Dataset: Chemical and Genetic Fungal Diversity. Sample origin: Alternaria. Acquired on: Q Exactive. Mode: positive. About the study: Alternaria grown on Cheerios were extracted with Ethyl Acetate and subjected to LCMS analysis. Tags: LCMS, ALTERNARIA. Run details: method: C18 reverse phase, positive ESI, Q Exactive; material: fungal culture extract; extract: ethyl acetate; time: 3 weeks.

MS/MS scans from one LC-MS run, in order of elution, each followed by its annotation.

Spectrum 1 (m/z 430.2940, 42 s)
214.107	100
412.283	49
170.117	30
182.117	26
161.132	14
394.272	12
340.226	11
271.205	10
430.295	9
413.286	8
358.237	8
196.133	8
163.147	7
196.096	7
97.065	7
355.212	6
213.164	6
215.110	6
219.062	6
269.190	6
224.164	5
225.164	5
C26H39NO4, [M+H]+, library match (level 2). SMILES CCC(C)c1c(O)c(C(=O)C2C3C(C)CC(C)CC3C=CC2C2(C)OC2C)c(O)n1C.
Fragment ions: 97.065 C6H9O+ | 161.132 C12H17+ | 163.147 C12H19+ | 170.117 C9H16NO2+ (piece *c1c(O)c(C(C)CC)n(C)c1O) | 182.117 C10H16NO2+ | 196.096 C10H14NO3+ (piece *C(=O)c1c(O)c(C(C)CC)n(C)c1O) | 196.133 C11H18NO2+ | 213.164 C16H21+ | 214.107 C10H16NO4+ | 224.164 C13H22NO2+ | 225.164 C17H21+ | 340.226 C22H30NO2+ (loss of C4H10O2) | 358.237 C22H32NO3+ (piece *C1C=CC2CC(C)CC(C)C2C1C(=O)c1c(O)c(C(C)CC)n(C)c1O) | 394.272 C26H36NO2+ (loss of 2 H2O) | 412.283 C26H38NO3+ (loss of H2O) | 430.295 C26H40NO4+ (precursor)

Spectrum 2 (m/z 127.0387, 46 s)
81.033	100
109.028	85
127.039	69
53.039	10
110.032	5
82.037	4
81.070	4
Ion formula C6H7O3+; adduct and structure open.
Fragment ions: 53.039 C4H5+ (loss of C2H2O3) | 81.033 C5H5O+ (loss of CH2O2) | 109.028 C6H5O2+ (loss of H2O) | 127.039 C6H7O3+ (precursor)

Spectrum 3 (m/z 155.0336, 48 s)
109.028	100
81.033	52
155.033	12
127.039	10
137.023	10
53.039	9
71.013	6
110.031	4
Ion formula C7H7O4+; adduct and structure open.
Fragment ions: 53.039 C4H5+ | 71.013 C3H3O2+ (loss of C4H4O2) | 81.033 C5H5O+ (loss of C2H2O3) | 109.028 C6H5O2+ (loss of CH2O2) | 127.039 C6H7O3+ (loss of CO) | 137.023 C7H5O3+ (loss of H2O) | 155.033 C7H7O4+ (precursor)

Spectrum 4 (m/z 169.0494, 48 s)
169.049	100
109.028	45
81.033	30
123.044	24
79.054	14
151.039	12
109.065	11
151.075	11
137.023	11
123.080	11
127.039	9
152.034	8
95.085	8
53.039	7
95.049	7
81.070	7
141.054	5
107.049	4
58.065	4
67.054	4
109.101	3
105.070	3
Level 3: related to the [M+H]+ ion of 2-(hydroxymethyl)benzoic acid, O=C(O)c1ccccc1CO, with +O (+15.9949 Da). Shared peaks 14, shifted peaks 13. Likely C8H8O4, observed as [M+H]+. Treat the relationship as a lead only.
Fragment ions: 53.039 C4H5+ | 67.054 C5H7+ | 79.054 C6H7+ (loss of C2H2O4) | 81.033 C5H5O+ (loss of C3H4O3) | 81.070 C6H9+ (loss of C2O4) | 95.049 C6H7O+ (loss of C2H2O3) | 107.049 C7H7O+ (loss of CH2O3) | 109.028 C6H5O2+ (loss of C2H4O2) | 123.044 C7H7O2+ (loss of CH2O2) | 127.039 C6H7O3+ (loss of C2H2O) | 137.023 C7H5O3+ (loss of CH4O) | 141.054 C7H9O3+ (loss of CO) | 151.039 C8H7O3+ (loss of H2O) | 169.049 C8H9O4+ (precursor)

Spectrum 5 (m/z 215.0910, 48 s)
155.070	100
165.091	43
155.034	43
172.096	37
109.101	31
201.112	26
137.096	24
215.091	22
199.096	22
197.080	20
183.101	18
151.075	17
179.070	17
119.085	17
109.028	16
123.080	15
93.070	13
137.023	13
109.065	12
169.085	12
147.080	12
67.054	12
Likely formula C10H14O5 ([M+H]+, ion C10H15O5+).
Fragment ions: 67.054 C5H7+ | 93.070 C7H9+ | 109.028 C6H5O2+ | 109.065 C7H9O+ | 109.101 C8H13+ | 119.085 C9H11+ (loss of CH4O5) | 123.080 C8H11O+ (loss of C2H4O4) | 137.023 C7H5O3+ (loss of C3H10O2) | 137.096 C9H13O+ (loss of CH2O4) | 151.075 C9H11O2+ (loss of CH2O2 + H2O) | 155.034 C7H7O4+ (loss of C3H8O) | 155.070 C8H11O3+ (loss of C2H4O2) | 169.085 C9H13O3+ (loss of CH2O2) | 179.070 C10H11O3+ (loss of 2 H2O) | 197.080 C10H13O4+ (loss of H2O) | 215.091 C10H15O5+ (precursor)

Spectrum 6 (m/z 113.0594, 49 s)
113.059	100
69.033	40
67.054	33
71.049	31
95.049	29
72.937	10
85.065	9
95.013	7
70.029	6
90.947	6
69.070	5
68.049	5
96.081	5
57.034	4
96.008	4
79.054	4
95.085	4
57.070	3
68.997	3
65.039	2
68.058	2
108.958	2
Ion formula C6H9O2+; adduct and structure open.
Fragment ions: 57.034 C3H5O+ (loss of C3H4O) | 57.070 C4H9+ (loss of C2O2) | 65.039 C5H5+ (loss of CH4O2) | 67.054 C5H7+ (loss of CH2O2) | 68.997 C3HO2+ (loss of C3H8) | 69.033 C4H5O+ (loss of C2H4O) | 69.070 C5H9+ (loss of CO2) | 71.049 C4H7O+ (loss of C2H2O) | 85.065 C5H9O+ (loss of CO) | 95.049 C6H7O+ (loss of H2O) | 113.059 C6H9O2+ (precursor)
Possible structures for C6H10O3 [M+H-H2O]+ (probability): (Hydroxyethyl)methacrylate, C=C(C)C(=O)OCCO 14% | something else 86%

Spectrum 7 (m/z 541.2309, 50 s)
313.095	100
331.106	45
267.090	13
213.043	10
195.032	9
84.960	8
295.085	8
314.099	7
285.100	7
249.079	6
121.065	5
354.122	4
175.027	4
No confident match or formula.

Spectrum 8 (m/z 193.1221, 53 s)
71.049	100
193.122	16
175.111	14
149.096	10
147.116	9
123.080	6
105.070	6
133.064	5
Ion formula C12H17O2+; adduct and structure open. Possibly formed in the source.
Fragment ions: 71.049 C4H7O+ | 105.070 C8H9+ (loss of C4H8O2) | 123.080 C8H11O+ (loss of C4H6O) | 133.064 C9H9O+ (loss of C3H8O) | 147.116 C11H15+ (loss of CH2O2) | 149.096 C10H13O+ (loss of C2H4O) | 175.111 C12H15O+ (loss of H2O) | 193.122 C12H17O2+ (precursor)

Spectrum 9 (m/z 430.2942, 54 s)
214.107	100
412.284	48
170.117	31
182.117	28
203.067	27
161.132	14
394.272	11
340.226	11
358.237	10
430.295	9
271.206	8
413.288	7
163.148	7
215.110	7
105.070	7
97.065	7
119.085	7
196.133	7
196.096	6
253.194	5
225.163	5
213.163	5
C26H39NO4, [M+H]+, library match (level 2). SMILES CCC(C)c1c(O)c(C(=O)C2C3C(C)CC(C)CC3C=CC2C2(C)OC2C)c(O)n1C.
Fragment ions: 97.065 C6H9O+ | 105.070 C8H9+ | 119.085 C9H11+ | 161.132 C12H17+ | 163.148 C12H19+ | 170.117 C9H16NO2+ (piece *c1c(O)c(C(C)CC)n(C)c1O) | 182.117 C10H16NO2+ | 196.096 C10H14NO3+ (piece *C(=O)c1c(O)c(C(C)CC)n(C)c1O) | 196.133 C11H18NO2+ | 213.163 C16H21+ | 214.107 C10H16NO4+ | 225.163 C17H21+ | 340.226 C22H30NO2+ (loss of C4H10O2) | 358.237 C22H32NO3+ (piece *C1C=CC2CC(C)CC(C)C2C1C(=O)c1c(O)c(C(C)CC)n(C)c1O) | 394.272 C26H36NO2+ (loss of 2 H2O) | 412.284 C26H38NO3+ (loss of H2O) | 430.295 C26H40NO4+ (precursor)

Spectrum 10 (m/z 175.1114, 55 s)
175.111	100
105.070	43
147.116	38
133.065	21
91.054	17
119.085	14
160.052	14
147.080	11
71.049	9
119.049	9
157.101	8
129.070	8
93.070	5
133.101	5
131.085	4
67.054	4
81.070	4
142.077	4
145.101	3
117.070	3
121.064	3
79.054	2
Ion formula C12H15O+; adduct and structure open. Possibly formed in the source.
Fragment ions: 67.054 C5H7+ | 71.049 C4H7O+ | 79.054 C6H7+ (loss of C6H8O) | 81.070 C6H9+ (loss of C6H6O) | 91.054 C7H7+ (loss of C5H8O) | 93.070 C7H9+ (loss of C5H6O) | 105.070 C8H9+ (loss of C4H6O) | 117.070 C9H9+ (loss of C3H6O) | 119.049 C8H7O+ (loss of C4H8) | 119.085 C9H11+ (loss of C3H4O) | 121.064 C8H9O+ (loss of C4H6) | 129.070 C10H9+ (loss of C2H6O) | 131.085 C10H11+ (loss of C2H4O) | 133.065 C9H9O+ (loss of C3H6) | 133.101 C10H13+ (loss of C2H2O) | 145.101 C11H13+ (loss of CH2O) | 147.080 C10H11O+ (loss of C2H4) | 147.116 C11H15+ (loss of CO) | 157.101 C12H13+ (loss of H2O) | 175.111 C12H15O+ (precursor)

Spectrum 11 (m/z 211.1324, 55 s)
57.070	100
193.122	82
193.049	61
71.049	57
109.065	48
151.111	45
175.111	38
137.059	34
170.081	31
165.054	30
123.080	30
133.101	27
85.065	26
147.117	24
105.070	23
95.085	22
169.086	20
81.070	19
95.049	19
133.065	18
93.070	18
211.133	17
Ion formula C12H19O3+; adduct and structure open.
Fragment ions: 57.070 C4H9+ | 71.049 C4H7O+ | 81.070 C6H9+ | 85.065 C5H9O+ | 93.070 C7H9+ | 95.049 C6H7O+ | 95.085 C7H11+ | 105.070 C8H9+ | 109.065 C7H9O+ | 123.080 C8H11O+ (loss of C4H8O2) | 133.065 C9H9O+ (loss of C3H10O2) | 133.101 C10H13+ (loss of C2H6O3) | 137.059 C8H9O2+ (loss of C4H10O) | 147.117 C11H15+ (loss of CH2O2 + H2O) | 151.111 C10H15O+ (loss of C2H4O2) | 169.086 C9H13O3+ (loss of C3H6) | 175.111 C12H15O+ (loss of 2 H2O) | 193.122 C12H17O2+ (loss of H2O) | 211.133 C12H19O3+ (precursor)

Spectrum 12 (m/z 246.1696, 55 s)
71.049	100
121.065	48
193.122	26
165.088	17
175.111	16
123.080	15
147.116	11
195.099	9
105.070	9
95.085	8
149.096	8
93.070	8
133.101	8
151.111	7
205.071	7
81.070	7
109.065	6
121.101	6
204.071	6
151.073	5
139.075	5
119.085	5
Likely formula C12H20O4 ([M+NH4]+, ion C12H24NO4+).
Fragment ions: 71.049 C4H7O+ | 81.070 C6H9+ | 93.070 C7H9+ | 95.085 C7H11+ | 105.070 C8H9+ | 109.065 C7H9O+ | 119.085 C9H11+ | 121.065 C8H9O+ | 123.080 C8H11O+ | 133.101 C10H13+ | 147.116 C11H15+ (loss of CH9NO4) | 149.096 C10H13O+ (loss of C2H11NO3) | 151.111 C10H15O+ (loss of C2H9NO3) | 175.111 C12H15O+ (loss of H9NO3) | 193.122 C12H17O2+ (loss of 2 H2O + NH3)

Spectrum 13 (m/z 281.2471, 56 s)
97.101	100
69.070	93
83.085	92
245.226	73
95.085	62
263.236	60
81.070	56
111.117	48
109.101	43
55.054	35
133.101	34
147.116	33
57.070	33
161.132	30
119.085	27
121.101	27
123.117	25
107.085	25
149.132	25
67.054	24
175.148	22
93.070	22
Ion formula C18H33O2+; adduct and structure open. Class: Fatty Acyls.
Fragment ions: 55.054 C4H7+ | 57.070 C4H9+ | 67.054 C5H7+ | 69.070 C5H9+ | 81.070 C6H9+ | 83.085 C6H11+ | 93.070 C7H9+ | 95.085 C7H11+ | 97.101 C7H13+ | 107.085 C8H11+ | 109.101 C8H13+ | 111.117 C8H15+ | 119.085 C9H11+ | 123.117 C9H15+ | 133.101 C10H13+ | 147.116 C11H15+ | 149.132 C11H17+ | 245.226 C18H29+ (loss of 2 H2O) | 263.236 C18H31O+ (loss of H2O)

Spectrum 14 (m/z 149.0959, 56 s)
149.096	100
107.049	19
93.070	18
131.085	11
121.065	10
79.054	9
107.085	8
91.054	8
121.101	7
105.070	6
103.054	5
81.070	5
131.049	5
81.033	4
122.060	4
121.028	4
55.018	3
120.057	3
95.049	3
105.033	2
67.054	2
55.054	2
Ion formula C10H13O+; adduct and structure open.
Fragment ions: 55.018 C3H3O+ (loss of C7H10) | 55.054 C4H7+ (loss of C6H6O) | 67.054 C5H7+ (loss of C5H6O) | 79.054 C6H7+ (loss of C4H6O) | 81.033 C5H5O+ (loss of C5H8) | 81.070 C6H9+ (loss of C4H4O) | 91.054 C7H7+ (loss of C3H6O) | 93.070 C7H9+ (loss of C3H4O) | 95.049 C6H7O+ (loss of C4H6) | 103.054 C8H7+ (loss of C2H6O) | 105.033 C7H5O+ (loss of C3H8) | 105.070 C8H9+ (loss of C2H4O) | 107.049 C7H7O+ (loss of C3H6) | 107.085 C8H11+ (loss of C2H2O) | 120.057 C8H8O+• | 121.065 C8H9O+ (loss of C2H4) | 131.085 C10H11+ (loss of H2O) | 149.096 C10H13O+ (precursor)

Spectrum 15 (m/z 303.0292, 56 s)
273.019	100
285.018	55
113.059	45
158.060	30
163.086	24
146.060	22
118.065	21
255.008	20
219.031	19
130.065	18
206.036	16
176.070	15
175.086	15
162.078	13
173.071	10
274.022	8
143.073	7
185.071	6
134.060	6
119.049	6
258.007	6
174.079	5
Likely formula C12H12Cl2N2O3 ([M+H]+, ion C12H13Cl2N2O3+).
Fragment ions: 113.059 C6H9O2+ | 118.065 C8H8N+ | 119.049 C8H7O+ | 130.065 C9H8N+ | 134.060 C8H8NO+ | 146.060 C9H8NO+ | 158.060 C10H8NO+ | 162.078 C9H10N2O+• | 163.086 C9H11N2O+ | 173.071 C10H9N2O+ | 175.086 C10H11N2O+ | 176.070 C10H10NO2+ | 185.071 C11H9N2O+ | 206.036 C11H9ClNO+ (loss of CH4ClNO2) | 219.031 C11H8ClN2O+ (loss of CH5ClO2) | 255.008 C11H9Cl2N2O+ (loss of CH4O2) | 258.007 C11H10Cl2NO2+ (loss of CH3NO) | 273.019 C11H11Cl2N2O2+ (loss of CH2O) | 285.018 C12H11Cl2N2O2+ (loss of H2O)

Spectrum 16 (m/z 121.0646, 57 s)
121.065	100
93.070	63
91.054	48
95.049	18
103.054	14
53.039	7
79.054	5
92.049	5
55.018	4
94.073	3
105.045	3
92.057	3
Ion formula C8H9O+; adduct and structure open. Class: Benzene and substituted derivatives.
Fragment ions: 53.039 C4H5+ (loss of C4H4O) | 55.018 C3H3O+ (loss of C5H6) | 79.054 C6H7+ (loss of C2H2O) | 91.054 C7H7+ (loss of CH2O) | 93.070 C7H9+ (loss of CO) | 95.049 C6H7O+ (loss of C2H2) | 103.054 C8H7+ (loss of H2O) | 121.065 C8H9O+ (precursor)

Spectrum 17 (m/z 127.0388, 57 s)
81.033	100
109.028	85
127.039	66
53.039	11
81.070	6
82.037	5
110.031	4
Ion formula C6H7O3+; adduct and structure open.
Fragment ions: 53.039 C4H5+ (loss of C2H2O3) | 81.033 C5H5O+ (loss of CH2O2) | 109.028 C6H5O2+ (loss of H2O) | 127.039 C6H7O3+ (precursor)

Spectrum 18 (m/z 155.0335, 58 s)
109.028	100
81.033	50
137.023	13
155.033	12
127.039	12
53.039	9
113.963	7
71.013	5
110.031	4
Ion formula C7H7O4+; adduct and structure open.
Fragment ions: 53.039 C4H5+ | 71.013 C3H3O2+ (loss of C4H4O2) | 81.033 C5H5O+ (loss of C2H2O3) | 109.028 C6H5O2+ (loss of CH2O2) | 127.039 C6H7O3+ (loss of CO) | 137.023 C7H5O3+ (loss of H2O) | 155.033 C7H7O4+ (precursor)

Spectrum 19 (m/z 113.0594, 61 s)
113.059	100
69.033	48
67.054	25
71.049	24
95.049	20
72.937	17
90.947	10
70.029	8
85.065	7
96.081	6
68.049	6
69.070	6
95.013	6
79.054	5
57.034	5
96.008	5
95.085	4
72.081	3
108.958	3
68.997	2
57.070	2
Ion formula C6H9O2+; adduct and structure open.
Fragment ions: 57.034 C3H5O+ (loss of C3H4O) | 57.070 C4H9+ (loss of C2O2) | 67.054 C5H7+ (loss of CH2O2) | 68.997 C3HO2+ (loss of C3H8) | 69.033 C4H5O+ (loss of C2H4O) | 69.070 C5H9+ (loss of CO2) | 71.049 C4H7O+ (loss of C2H2O) | 85.065 C5H9O+ (loss of CO) | 95.049 C6H7O+ (loss of H2O) | 113.059 C6H9O2+ (precursor)
Possible structures for C6H10O3 [M+H-H2O]+ (probability): (Hydroxyethyl)methacrylate, C=C(C)C(=O)OCCO 14% | something else 86%

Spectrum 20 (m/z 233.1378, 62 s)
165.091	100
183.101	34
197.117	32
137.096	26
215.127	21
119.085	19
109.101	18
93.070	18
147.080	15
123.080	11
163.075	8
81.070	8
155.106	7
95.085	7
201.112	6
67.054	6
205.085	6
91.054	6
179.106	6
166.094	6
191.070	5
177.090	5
Likely formula C11H20O5 ([M+H]+, ion C11H21O5+).
Fragment ions: 67.054 C5H7+ | 81.070 C6H9+ | 91.054 C7H7+ | 93.070 C7H9+ | 95.085 C7H11+ | 109.101 C8H13+ | 119.085 C9H11+ | 123.080 C8H11O+ | 137.096 C9H13O+ (loss of C2H8O4) | 147.080 C10H11O+ (loss of CH10O4) | 155.106 C9H15O2+ (loss of C2H6O3) | 163.075 C10H11O2+ (loss of CH10O3) | 165.091 C10H13O2+ (loss of CH8O3) | 179.106 C11H15O2+ (loss of 3 H2O) | 183.101 C10H15O3+ (loss of CH6O2) | 197.117 C11H17O3+ (loss of 2 H2O) | 201.112 C10H17O4+ (loss of CH4O) | 215.127 C11H19O4+ (loss of H2O)
